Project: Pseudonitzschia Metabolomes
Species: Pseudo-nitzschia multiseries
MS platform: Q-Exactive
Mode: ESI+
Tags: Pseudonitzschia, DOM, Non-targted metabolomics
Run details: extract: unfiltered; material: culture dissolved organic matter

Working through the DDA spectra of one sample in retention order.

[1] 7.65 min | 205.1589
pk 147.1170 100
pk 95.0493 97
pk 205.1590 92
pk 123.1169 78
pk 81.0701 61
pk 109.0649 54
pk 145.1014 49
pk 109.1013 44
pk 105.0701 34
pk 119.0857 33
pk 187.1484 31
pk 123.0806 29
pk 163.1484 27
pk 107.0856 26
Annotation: Composition C14H21O+; not identified further.
Annotated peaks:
81.0701 C6H9+
95.0493 C6H7O+
105.0701 C8H9+
107.0856 C8H11+ (C6H10O lost)
109.0649 C7H9O+ (C7H12 lost)
109.1013 C8H13+ (C6H8O lost)
119.0857 C9H11+ (C5H10O lost)
123.0806 C8H11O+ (C6H10 lost)
123.1169 C9H15+ (C5H6O lost)
145.1014 C11H13+ (C3H8O lost)
147.1170 C11H15+ (C3H6O lost)
163.1484 C12H19+ (C2H2O lost)
187.1484 C14H19+ (H2O lost)
205.1590 C14H21O+ precursor

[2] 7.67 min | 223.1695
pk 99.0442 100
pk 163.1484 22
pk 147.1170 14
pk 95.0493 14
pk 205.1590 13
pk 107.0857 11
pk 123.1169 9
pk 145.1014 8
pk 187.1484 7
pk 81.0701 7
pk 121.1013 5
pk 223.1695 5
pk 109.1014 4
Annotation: Composition C14H23O2+; not identified further.
Annotated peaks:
81.0701 C6H9+
95.0493 C6H7O+
99.0442 C5H7O2+
107.0857 C8H11+
109.1014 C8H13+
121.1013 C9H13+
123.1169 C9H15+
145.1014 C11H13+ (C3H10O2 lost)
147.1170 C11H15+ (C3H8O2 lost)
163.1484 C12H19+ (C2H4O2 lost)
187.1484 C14H19+ (2 H2O lost)
205.1590 C14H21O+ (H2O lost)
223.1695 C14H23O2+ precursor

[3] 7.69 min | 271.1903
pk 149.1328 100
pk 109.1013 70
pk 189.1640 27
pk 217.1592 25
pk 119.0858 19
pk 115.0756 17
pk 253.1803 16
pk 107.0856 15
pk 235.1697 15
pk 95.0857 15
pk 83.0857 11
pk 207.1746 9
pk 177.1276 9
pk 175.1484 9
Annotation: Likely formula C15H26O4 ([M+H]+, ion C15H27O4+).
Annotated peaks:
83.0857 C6H11+
95.0857 C7H11+
107.0856 C8H11+
109.1013 C8H13+
115.0756 C6H11O2+
119.0858 C9H11+
149.1328 C11H17+
175.1484 C13H19+ (C2H8O4 lost)
177.1276 C12H17O+ (C3H10O3 lost)
189.1640 C14H21+ (CH6O4 lost)
207.1746 C14H23O+ (CH2O2 + H2O lost)
217.1592 C15H21O+ (3 H2O lost)
235.1697 C15H23O2+ (2 H2O lost)
253.1803 C15H25O3+ (H2O lost)

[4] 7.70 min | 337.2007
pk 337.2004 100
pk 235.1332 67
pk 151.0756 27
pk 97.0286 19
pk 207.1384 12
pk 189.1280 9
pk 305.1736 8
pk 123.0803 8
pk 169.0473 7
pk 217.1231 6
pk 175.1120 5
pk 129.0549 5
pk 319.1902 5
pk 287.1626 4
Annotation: Likely formula C19H28O5 ([M+H]+, ion C19H29O5+).
Annotated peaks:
97.0286 C5H5O2+
123.0803 C8H11O+
129.0549 C6H9O3+
151.0756 C9H11O2+
175.1120 C12H15O+
189.1280 C13H17O+
207.1384 C13H19O2+
217.1231 C14H17O2+
235.1332 C14H19O3+
319.1902 C19H27O4+ (H2O lost)
337.2004 C19H29O5+ precursor

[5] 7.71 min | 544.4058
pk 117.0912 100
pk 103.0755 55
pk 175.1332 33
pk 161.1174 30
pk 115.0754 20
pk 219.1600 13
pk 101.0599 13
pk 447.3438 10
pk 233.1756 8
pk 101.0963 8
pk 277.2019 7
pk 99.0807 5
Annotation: Likely formula C26H54O10 ([M+NH4]+, ion C26H58NO10+).
Annotated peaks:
99.0807 C6H11O+
101.0599 C5H9O2+
101.0963 C6H13O+
103.0755 C5H11O2+
115.0754 C6H11O2+
117.0912 C6H13O2+
161.1174 C8H17O3+
175.1332 C9H19O3+
219.1600 C11H23O4+
233.1756 C12H25O4+
277.2019 C14H29O5+
Possible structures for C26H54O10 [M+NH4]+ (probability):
CC(O)COC(C)COC(C)COC(C)COC(C)COC(C)COC(C)COC(C)COCCO (in silico) 15%
CCOCC(O)COC(C)COC(C)COC(C)COC(C)COC(C)COC(C)COC(C)CO 5%
CC(CO)OCC(C)OCC(C)OCC(C)OCC(C)OCC(C)OCC(C)OCC(C)OCCO (in silico) 5%
not listed 75%

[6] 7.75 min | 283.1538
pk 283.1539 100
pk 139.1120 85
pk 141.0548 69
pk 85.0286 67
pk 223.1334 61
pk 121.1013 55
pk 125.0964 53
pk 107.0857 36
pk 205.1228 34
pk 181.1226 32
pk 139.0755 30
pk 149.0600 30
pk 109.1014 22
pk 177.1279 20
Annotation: Composition C15H23O5+; not identified further.
Annotated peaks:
85.0286 C4H5O2+
107.0857 C8H11+
109.1014 C8H13+
121.1013 C9H13+
125.0964 C8H13O+
139.0755 C8H11O2+
139.1120 C9H15O+
141.0548 C7H9O3+
149.0600 C9H9O2+
177.1279 C12H17O+
181.1226 C11H17O2+
205.1228 C13H17O2+ (C2H6O3 lost)
223.1334 C13H19O3+ (C2H4O2 lost)
283.1539 C15H23O5+ precursor

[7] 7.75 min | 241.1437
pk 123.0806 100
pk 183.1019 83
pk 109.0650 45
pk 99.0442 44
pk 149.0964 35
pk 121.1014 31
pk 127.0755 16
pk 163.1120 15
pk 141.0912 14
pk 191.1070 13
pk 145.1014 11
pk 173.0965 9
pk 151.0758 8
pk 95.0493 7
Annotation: Composition C13H21O4+; not identified further.
Annotated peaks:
95.0493 C6H7O+
99.0442 C5H7O2+
109.0650 C7H9O+
121.1014 C9H13+
123.0806 C8H11O+
127.0755 C7H11O2+
141.0912 C8H13O2+
145.1014 C11H13+ (C2H8O4 lost)
149.0964 C10H13O+ (C3H8O3 lost)
151.0758 C9H11O2+ (C4H10O2 lost)
163.1120 C11H15O+ (C2H6O3 lost)
173.0965 C12H13O+ (CH8O3 lost)
183.1019 C10H15O3+ (C3H6O lost)
191.1070 C12H15O2+ (CH6O2 lost)

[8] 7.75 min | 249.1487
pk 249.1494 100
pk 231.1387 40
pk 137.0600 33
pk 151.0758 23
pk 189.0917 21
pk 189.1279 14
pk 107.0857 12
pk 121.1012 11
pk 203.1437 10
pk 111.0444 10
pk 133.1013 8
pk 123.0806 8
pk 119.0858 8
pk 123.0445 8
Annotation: Likely formula C15H20O3 ([M+H]+, ion C15H21O3+).
Annotated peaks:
107.0857 C8H11+
111.0444 C6H7O2+
119.0858 C9H11+
121.1012 C9H13+
123.0445 C7H7O2+
123.0806 C8H11O+
133.1013 C10H13+
137.0600 C8H9O2+
151.0758 C9H11O2+ (C6H10O lost)
189.0917 C12H13O2+ (C3H8O lost)
189.1279 C13H17O+ (C2H4O2 lost)
203.1437 C14H19O+ (CH2O2 lost)
231.1387 C15H19O2+ (H2O lost)
249.1494 C15H21O3+ precursor

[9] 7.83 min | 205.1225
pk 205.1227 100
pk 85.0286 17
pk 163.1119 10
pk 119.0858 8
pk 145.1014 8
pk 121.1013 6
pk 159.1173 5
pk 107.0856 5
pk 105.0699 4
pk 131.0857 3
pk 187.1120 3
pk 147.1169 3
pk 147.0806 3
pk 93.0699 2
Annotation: Composition C13H17O2+; not identified further.
Annotated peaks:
85.0286 C4H5O2+
93.0699 C7H9+
105.0699 C8H9+
107.0856 C8H11+ (C5H6O2 lost)
119.0858 C9H11+ (C4H6O2 lost)
121.1013 C9H13+ (C4H4O2 lost)
131.0857 C10H11+ (C3H6O2 lost)
145.1014 C11H13+ (C2H4O2 lost)
147.0806 C10H11O+ (C3H6O lost)
147.1169 C11H15+ (C2H2O2 lost)
159.1173 C12H15+ (CH2O2 lost)
163.1119 C11H15O+ (C2H2O lost)
187.1120 C13H15O+ (H2O lost)
205.1227 C13H17O2+ precursor

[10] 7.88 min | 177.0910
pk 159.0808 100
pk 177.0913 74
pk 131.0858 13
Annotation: Likely formula C11H12O2 ([M+H]+, ion C11H13O2+).
Annotated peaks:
131.0858 C10H11+ (CH2O2 lost)
159.0808 C11H11O+ (H2O lost)
177.0913 C11H13O2+ precursor

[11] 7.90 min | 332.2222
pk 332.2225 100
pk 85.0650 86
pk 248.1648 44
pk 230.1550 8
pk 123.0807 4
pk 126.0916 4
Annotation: Composition C20H30NO3+; not identified further.
Annotated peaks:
85.0650 C5H9O+
123.0807 C8H11O+
126.0916 C7H12NO+
230.1550 C15H20NO+
248.1648 C15H22NO2+ (C5H8O lost)
332.2225 C20H30NO3+ precursor

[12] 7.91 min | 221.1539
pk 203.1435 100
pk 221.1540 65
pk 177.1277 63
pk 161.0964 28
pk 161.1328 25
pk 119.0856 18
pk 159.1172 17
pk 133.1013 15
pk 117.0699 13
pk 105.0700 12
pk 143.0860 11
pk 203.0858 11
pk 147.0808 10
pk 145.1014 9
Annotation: Composition C14H21O2+; not identified further.
Annotated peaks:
105.0700 C8H9+
117.0699 C9H9+
119.0856 C9H11+
133.1013 C10H13+ (C4H8O2 lost)
143.0860 C11H11+ (C3H10O2 lost)
145.1014 C11H13+ (C3H8O2 lost)
147.0808 C10H11O+ (C4H10O lost)
159.1172 C12H15+ (C2H6O2 lost)
161.0964 C11H13O+ (C3H8O lost)
161.1328 C12H17+ (C2H4O2 lost)
177.1277 C12H17O+ (C2H4O lost)
203.1435 C14H19O+ (H2O lost)
221.1540 C14H21O2+ precursor

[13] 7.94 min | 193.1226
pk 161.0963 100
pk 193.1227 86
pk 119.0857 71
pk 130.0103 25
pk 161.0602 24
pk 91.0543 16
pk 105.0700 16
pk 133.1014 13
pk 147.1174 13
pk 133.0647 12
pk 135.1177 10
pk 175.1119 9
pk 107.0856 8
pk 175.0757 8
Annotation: Composition C12H17O2+; not identified further.
Annotated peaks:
91.0543 C7H7+
105.0700 C8H9+ (C4H8O2 lost)
107.0856 C8H11+ (C4H6O2 lost)
119.0857 C9H11+ (C3H6O2 lost)
133.0647 C9H9O+ (C3H8O lost)
133.1014 C10H13+ (C2H4O2 lost)
135.1177 C10H15+ (C2H2O2 lost)
147.1174 C11H15+ (CH2O2 lost)
161.0963 C11H13O+ (CH4O lost)
175.1119 C12H15O+ (H2O lost)
193.1227 C12H17O2+ precursor

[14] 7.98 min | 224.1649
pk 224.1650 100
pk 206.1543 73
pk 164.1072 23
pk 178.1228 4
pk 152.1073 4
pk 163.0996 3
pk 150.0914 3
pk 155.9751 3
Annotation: Likely formula C13H21NO2 ([M+H]+, ion C13H22NO2+).
Annotated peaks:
150.0914 C9H12NO+ (C4H10O lost)
152.1073 C9H14NO+ (C4H8O lost)
164.1072 C10H14NO+ (C3H8O lost)
178.1228 C11H16NO+ (C2H6O lost)
206.1543 C13H20NO+ (H2O lost)
224.1650 C13H22NO2+ precursor

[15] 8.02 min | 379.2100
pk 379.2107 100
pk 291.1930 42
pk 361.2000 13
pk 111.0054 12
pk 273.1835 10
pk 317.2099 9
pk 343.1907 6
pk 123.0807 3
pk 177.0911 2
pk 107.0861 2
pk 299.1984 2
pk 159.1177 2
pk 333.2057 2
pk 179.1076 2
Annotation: Likely formula C19H32O6 ([M+Na]+, ion C19H32NaO6+).
Annotated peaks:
107.0861 C8H11+
111.0054 C3H4NaO3+
123.0807 C8H11O+
159.1177 C12H15+
177.0911 C11H13O2+
179.1076 C11H15O2+
273.1835 C16H26NaO2+
291.1930 C16H28NaO3+ (C3H4O3 lost)
299.1984 C18H28NaO2+ (CH4O4 lost)
317.2099 C18H30NaO3+ (CH2O3 lost)
361.2000 C19H30NaO5+ (H2O lost)
379.2107 C19H32NaO6+ precursor

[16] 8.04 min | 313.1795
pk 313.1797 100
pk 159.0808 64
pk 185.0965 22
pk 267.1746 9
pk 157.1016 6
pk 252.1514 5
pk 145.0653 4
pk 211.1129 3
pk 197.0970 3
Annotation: Composition C20H25O3+; not identified further.
Annotated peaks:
145.0653 C10H9O+
157.1016 C12H13+
159.0808 C11H11O+
185.0965 C13H13O+
197.0970 C14H13O+
211.1129 C15H15O+
267.1746 C19H23O+ (CH2O2 lost)
313.1797 C20H25O3+ precursor

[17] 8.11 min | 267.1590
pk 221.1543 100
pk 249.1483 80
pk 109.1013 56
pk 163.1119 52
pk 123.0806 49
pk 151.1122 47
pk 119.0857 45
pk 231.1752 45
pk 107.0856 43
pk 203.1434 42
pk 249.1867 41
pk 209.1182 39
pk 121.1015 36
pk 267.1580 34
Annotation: Composition C15H23O4+; not identified further.
Annotated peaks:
107.0856 C8H11+
109.1013 C8H13+
119.0857 C9H11+
121.1015 C9H13+
123.0806 C8H11O+
151.1122 C10H15O+
163.1119 C11H15O+
203.1434 C14H19O+ (CH2O2 + H2O lost)
209.1182 C12H17O3+ (C3H6O lost)
221.1543 C14H21O2+ (CH2O2 lost)
249.1483 C15H21O3+ (H2O lost)
267.1580 C15H23O4+ precursor
Possible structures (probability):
Dihydroartemisinin, CC1CCC2C(C)C(O)OC3OC4(C)CCC1C32OO4 as [M+H-H2O]+ 10%
CC1=COC2OC3(C)CCC4C(C)CCC1C24OO3 as [M+H]+ 6%
Deoxyartemisinin, CC1CCC2C(C)C(=O)OC3OC4(C)CCC1C32O4 as [M+H]+ 5%
not listed 79%

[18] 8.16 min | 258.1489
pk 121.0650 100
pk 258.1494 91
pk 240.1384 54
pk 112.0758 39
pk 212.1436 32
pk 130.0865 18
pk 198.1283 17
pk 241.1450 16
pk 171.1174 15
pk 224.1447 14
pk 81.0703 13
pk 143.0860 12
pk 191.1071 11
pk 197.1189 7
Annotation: Composition C16H20NO2+; not identified further.
Annotated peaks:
81.0703 C6H9+
112.0758 C6H10NO+
121.0650 C8H9O+
130.0865 C6H12NO2+
143.0860 C11H11+
171.1174 C13H15+ (C3H5NO2 lost)
191.1071 C12H15O2+ (C4H5N lost)
198.1283 C14H16N+ (C2H4O2 lost)
212.1436 C15H18N+ (CH2O2 lost)
240.1384 C16H18NO+ (H2O lost)
258.1494 C16H20NO2+ precursor

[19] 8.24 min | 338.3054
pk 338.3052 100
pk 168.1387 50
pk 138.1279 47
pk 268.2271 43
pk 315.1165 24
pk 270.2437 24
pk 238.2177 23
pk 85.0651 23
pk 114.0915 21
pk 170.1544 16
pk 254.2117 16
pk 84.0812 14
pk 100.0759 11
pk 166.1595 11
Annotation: Composition C21H40NO2+; not identified further.
Annotated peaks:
84.0812 C5H10N+
85.0651 C5H9O+
100.0759 C5H10NO+
114.0915 C6H12NO+
138.1279 C9H16N+
166.1595 C11H20N+
168.1387 C10H18NO+
170.1544 C10H20NO+
238.2177 C15H28NO+
254.2117 C15H28NO2+ (C6H12 lost)
268.2271 C16H30NO2+ (C5H10 lost)
270.2437 C16H32NO2+ (C5H8 lost)
338.3052 C21H40NO2+ precursor

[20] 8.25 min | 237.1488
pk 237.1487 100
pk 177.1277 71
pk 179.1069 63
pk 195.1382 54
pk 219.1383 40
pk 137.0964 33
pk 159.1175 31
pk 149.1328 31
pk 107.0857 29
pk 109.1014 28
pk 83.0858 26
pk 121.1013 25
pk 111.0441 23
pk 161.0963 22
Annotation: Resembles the [M+H-2H2O]+ spectrum of Dihydroartemisinin (CC1CCC2C(C)C(O)OC3OC4(C)CCC1C32OO4, m/z 249.1485); the precursor differs by -C. 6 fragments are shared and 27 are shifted. That gives C14H21O3+. Treat the relationship as a lead only.
Annotated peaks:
83.0858 C6H11+
107.0857 C8H11+
109.1014 C8H13+
121.1013 C9H13+
137.0964 C9H13O+
149.1328 C11H17+ (C3H4O3 lost)
159.1175 C12H15+ (C2H6O3 lost)
161.0963 C11H13O+ (C3H8O2 lost)
177.1277 C12H17O+ (C2H4O2 lost)
179.1069 C11H15O2+ (C3H6O lost)
219.1383 C14H19O2+ (H2O lost)
237.1487 C14H21O3+ precursor

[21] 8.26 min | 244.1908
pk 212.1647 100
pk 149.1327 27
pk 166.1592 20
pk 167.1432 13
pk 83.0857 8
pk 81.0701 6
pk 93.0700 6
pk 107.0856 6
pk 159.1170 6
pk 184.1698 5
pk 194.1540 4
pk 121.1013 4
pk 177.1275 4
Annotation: Likely formula C13H25NO3 ([M+H]+, ion C13H26NO3+).
Annotated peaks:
81.0701 C6H9+
83.0857 C6H11+
93.0700 C7H9+
107.0856 C8H11+
121.1013 C9H13+
149.1327 C11H17+ (C2H9NO3 lost)
159.1170 C12H15+ (CH11NO3 lost)
166.1592 C11H20N+ (C2H6O3 lost)
167.1432 C11H19O+ (C2H7NO2 lost)
177.1275 C12H17O+ (CH9NO2 lost)
184.1698 C11H22NO+ (C2H4O2 lost)
194.1540 C12H20NO+ (CH6O2 lost)
212.1647 C12H22NO2+ (CH4O lost)

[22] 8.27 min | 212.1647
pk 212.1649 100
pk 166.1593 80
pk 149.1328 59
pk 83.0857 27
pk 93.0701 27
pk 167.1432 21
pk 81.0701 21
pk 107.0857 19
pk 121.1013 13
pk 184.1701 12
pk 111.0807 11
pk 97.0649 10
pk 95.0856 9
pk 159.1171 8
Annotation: Composition C12H22NO2+; not identified further. Possibly an in-source product of 21.
Annotated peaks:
81.0701 C6H9+
83.0857 C6H11+
93.0701 C7H9+
95.0856 C7H11+
97.0649 C6H9O+
107.0857 C8H11+
111.0807 C7H11O+
121.1013 C9H13+ (C3H9NO2 lost)
149.1328 C11H17+ (CH5NO2 lost)
159.1171 C12H15+ (2 H2O + NH3 lost)
166.1593 C11H20N+ (CH2O2 lost)
167.1432 C11H19O+ (CH3NO lost)
184.1701 C11H22NO+ (CO lost)
212.1649 C12H22NO2+ precursor

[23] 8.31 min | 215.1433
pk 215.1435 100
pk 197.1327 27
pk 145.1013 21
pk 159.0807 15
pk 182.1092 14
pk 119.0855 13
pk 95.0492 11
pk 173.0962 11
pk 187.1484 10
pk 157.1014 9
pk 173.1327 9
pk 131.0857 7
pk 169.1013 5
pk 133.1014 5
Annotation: Composition C15H19O+; not identified further. Likely class: Prenol lipids.
Annotated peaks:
95.0492 C6H7O+
119.0855 C9H11+ (C6H8O lost)
131.0857 C10H11+ (C5H8O lost)
133.1014 C10H13+ (C5H6O lost)
145.1013 C11H13+ (C4H6O lost)
157.1014 C12H13+ (C3H6O lost)
159.0807 C11H11O+ (C4H8 lost)
169.1013 C13H13+ (C2H6O lost)
173.0962 C12H13O+ (C3H6 lost)
173.1327 C13H17+ (C2H2O lost)
182.1092 C14H14+•
187.1484 C14H19+ (CO lost)
197.1327 C15H17+ (H2O lost)
215.1435 C15H19O+ precursor

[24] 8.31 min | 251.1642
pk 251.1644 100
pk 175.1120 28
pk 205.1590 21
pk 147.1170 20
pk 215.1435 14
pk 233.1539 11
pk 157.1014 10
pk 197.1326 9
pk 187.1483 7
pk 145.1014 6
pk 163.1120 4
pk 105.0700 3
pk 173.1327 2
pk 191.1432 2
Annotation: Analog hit: parthenolide | C=C1C(=O)OC2C1CCC(C)=CCCC1(C)OC21 | [M+H]+ | delta +2.0157 | +H2. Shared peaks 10, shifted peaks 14. Ion C15H23O3+, neutral C15H22O3. The link is tentative.
Annotated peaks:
105.0700 C8H9+
145.1014 C11H13+
147.1170 C11H15+
157.1014 C12H13+ (C3H10O3 lost)
163.1120 C11H15O+ (C4H8O2 lost)
173.1327 C13H17+ (C2H6O3 lost)
175.1120 C12H15O+ (C3H8O2 lost)
187.1483 C14H19+ (CH2O2 + H2O lost)
191.1432 C13H19O+ (C2H4O2 lost)
197.1326 C15H17+ (3 H2O lost)
205.1590 C14H21O+ (CH2O2 lost)
215.1435 C15H19O+ (2 H2O lost)
233.1539 C15H21O2+ (H2O lost)
251.1644 C15H23O3+ precursor

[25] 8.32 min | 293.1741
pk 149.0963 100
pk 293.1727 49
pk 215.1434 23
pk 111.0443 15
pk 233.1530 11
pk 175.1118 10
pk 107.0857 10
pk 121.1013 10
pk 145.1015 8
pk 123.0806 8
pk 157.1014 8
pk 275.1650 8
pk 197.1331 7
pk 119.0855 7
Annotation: Composition C17H25O4+; not identified further.
Annotated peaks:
107.0857 C8H11+
111.0443 C6H7O2+
119.0855 C9H11+
121.1013 C9H13+
123.0806 C8H11O+
145.1015 C11H13+
149.0963 C10H13O+
157.1014 C12H13+
175.1118 C12H15O+
197.1331 C15H17+ (C2H8O4 lost)
215.1434 C15H19O+ (C2H6O3 lost)
233.1530 C15H21O2+ (C2H4O2 lost)
275.1650 C17H23O3+ (H2O lost)
293.1727 C17H25O4+ precursor

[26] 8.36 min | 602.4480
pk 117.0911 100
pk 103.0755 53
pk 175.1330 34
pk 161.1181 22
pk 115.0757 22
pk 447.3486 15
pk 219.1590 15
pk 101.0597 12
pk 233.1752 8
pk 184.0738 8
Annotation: Likely formula C29H60O11 ([M+NH4]+, ion C29H64NO11+).
Annotated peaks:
101.0597 C5H9O2+
103.0755 C5H11O2+
115.0757 C6H11O2+
117.0911 C6H13O2+
161.1181 C8H17O3+
175.1330 C9H19O3+
219.1590 C11H23O4+
233.1752 C12H25O4+

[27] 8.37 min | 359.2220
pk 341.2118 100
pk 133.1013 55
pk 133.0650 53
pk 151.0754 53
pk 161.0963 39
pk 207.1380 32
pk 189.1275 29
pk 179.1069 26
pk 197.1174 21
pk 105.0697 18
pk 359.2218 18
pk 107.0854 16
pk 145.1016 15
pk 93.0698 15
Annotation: Composition C22H31O4+; not identified further.
Annotated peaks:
93.0698 C7H9+
105.0697 C8H9+
107.0854 C8H11+
133.0650 C9H9O+
133.1013 C10H13+
145.1016 C11H13+
151.0754 C9H11O2+
161.0963 C11H13O+
179.1069 C11H15O2+
189.1275 C13H17O+
197.1174 C11H17O3+
207.1380 C13H19O2+
341.2118 C22H29O3+ (H2O lost)
359.2218 C22H31O4+ precursor

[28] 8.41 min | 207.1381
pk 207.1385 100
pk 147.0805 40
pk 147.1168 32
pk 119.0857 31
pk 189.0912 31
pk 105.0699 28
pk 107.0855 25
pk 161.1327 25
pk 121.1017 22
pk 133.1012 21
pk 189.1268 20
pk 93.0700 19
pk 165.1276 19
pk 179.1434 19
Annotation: Composition C13H19O2+; not identified further. May be an in-source fragment of 27.
Annotated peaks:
93.0700 C7H9+
105.0699 C8H9+
107.0855 C8H11+
119.0857 C9H11+ (C4H8O2 lost)
121.1017 C9H13+ (C4H6O2 lost)
133.1012 C10H13+ (C3H6O2 lost)
147.0805 C10H11O+ (C3H8O lost)
147.1168 C11H15+ (C2H4O2 lost)
161.1327 C12H17+ (CH2O2 lost)
165.1276 C11H17O+ (C2H2O lost)
179.1434 C12H19O+ (CO lost)
189.1268 C13H17O+ (H2O lost)
207.1385 C13H19O2+ precursor

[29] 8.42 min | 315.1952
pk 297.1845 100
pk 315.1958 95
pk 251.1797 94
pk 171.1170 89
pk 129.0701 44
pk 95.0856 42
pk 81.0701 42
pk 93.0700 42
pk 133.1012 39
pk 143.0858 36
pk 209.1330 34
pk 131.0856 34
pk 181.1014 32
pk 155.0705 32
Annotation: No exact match. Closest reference: Gitoxigenin, CC12CCC(O)CC1CCC1C2CCC2(C)C(C3=CC(=O)OC3)C(O)CC12O ([M+H-H2O]+ 373.2373), shifted by -58.0419 (-C3H6O). 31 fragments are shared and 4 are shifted. Ion formula C20H27O3+. The scaffold is a hypothesis.
Annotated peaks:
81.0701 C6H9+
93.0700 C7H9+
95.0856 C7H11+
129.0701 C10H9+
131.0856 C10H11+
133.1012 C10H13+
143.0858 C11H11+
171.1170 C13H15+
181.1014 C14H13+
209.1330 C16H17+
251.1797 C19H23+ (CH2O2 + H2O lost)
297.1845 C20H25O2+ (H2O lost)
315.1958 C20H27O3+ precursor

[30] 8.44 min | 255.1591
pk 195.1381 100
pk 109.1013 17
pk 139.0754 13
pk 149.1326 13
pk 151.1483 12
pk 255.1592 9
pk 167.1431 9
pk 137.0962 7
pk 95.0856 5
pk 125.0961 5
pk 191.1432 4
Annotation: Composition C14H23O4+; not identified further.
Annotated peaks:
95.0856 C7H11+
109.1013 C8H13+
125.0961 C8H13O+
137.0962 C9H13O+
139.0754 C8H11O2+
149.1326 C11H17+
151.1483 C11H19+
167.1431 C11H19O+ (C3H4O3 lost)
191.1432 C13H19O+ (CH2O2 + H2O lost)
195.1381 C12H19O2+ (C2H4O2 lost)
255.1592 C14H23O4+ precursor

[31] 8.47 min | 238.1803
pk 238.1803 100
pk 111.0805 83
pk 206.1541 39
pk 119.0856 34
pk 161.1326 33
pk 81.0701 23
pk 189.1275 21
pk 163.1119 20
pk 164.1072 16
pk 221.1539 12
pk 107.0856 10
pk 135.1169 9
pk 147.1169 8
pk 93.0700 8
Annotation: Composition C14H24NO2+; not identified further.
Annotated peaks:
81.0701 C6H9+
93.0700 C7H9+
107.0856 C8H11+
111.0805 C7H11O+
119.0856 C9H11+
135.1169 C10H15+
147.1169 C11H15+ (C3H9NO2 lost)
161.1326 C12H17+ (C2H7NO2 lost)
163.1119 C11H15O+ (C3H9NO lost)
164.1072 C10H14NO+ (C4H10O lost)
189.1275 C13H17O+ (CH7NO lost)
206.1541 C13H20NO+ (CH4O lost)
221.1539 C14H21O2+ (NH3 lost)
238.1803 C14H24NO2+ precursor

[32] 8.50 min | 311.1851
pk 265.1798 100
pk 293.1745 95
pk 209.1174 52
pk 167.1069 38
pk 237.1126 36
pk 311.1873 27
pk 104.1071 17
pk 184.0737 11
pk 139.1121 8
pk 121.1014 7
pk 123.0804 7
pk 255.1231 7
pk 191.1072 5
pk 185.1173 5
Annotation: Composition C17H27O5+; not identified further.
Annotated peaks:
121.1014 C9H13+
123.0804 C8H11O+
139.1121 C9H15O+
167.1069 C10H15O2+
184.0737 C9H12O4+•
185.1173 C10H17O3+
191.1072 C12H15O2+
209.1174 C12H17O3+
237.1126 C13H17O4+ (C4H10O lost)
255.1231 C13H19O5+ (C4H8 lost)
265.1798 C16H25O3+ (CH2O2 lost)
293.1745 C17H25O4+ (H2O lost)
311.1873 C17H27O5+ precursor

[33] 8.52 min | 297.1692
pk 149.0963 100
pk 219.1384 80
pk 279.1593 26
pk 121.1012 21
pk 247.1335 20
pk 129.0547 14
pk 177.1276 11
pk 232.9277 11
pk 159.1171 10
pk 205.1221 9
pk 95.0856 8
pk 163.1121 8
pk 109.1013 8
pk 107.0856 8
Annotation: Tentative composition C16H25O5+.
Annotated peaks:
95.0856 C7H11+
107.0856 C8H11+
109.1013 C8H13+
121.1012 C9H13+
129.0547 C6H9O3+
149.0963 C10H13O+
159.1171 C12H15+
163.1121 C11H15O+
177.1276 C12H17O+
205.1221 C13H17O2+ (C3H8O3 lost)
219.1384 C14H19O2+ (C2H6O3 lost)
247.1335 C15H19O3+ (CH6O2 lost)
279.1593 C16H23O4+ (H2O lost)
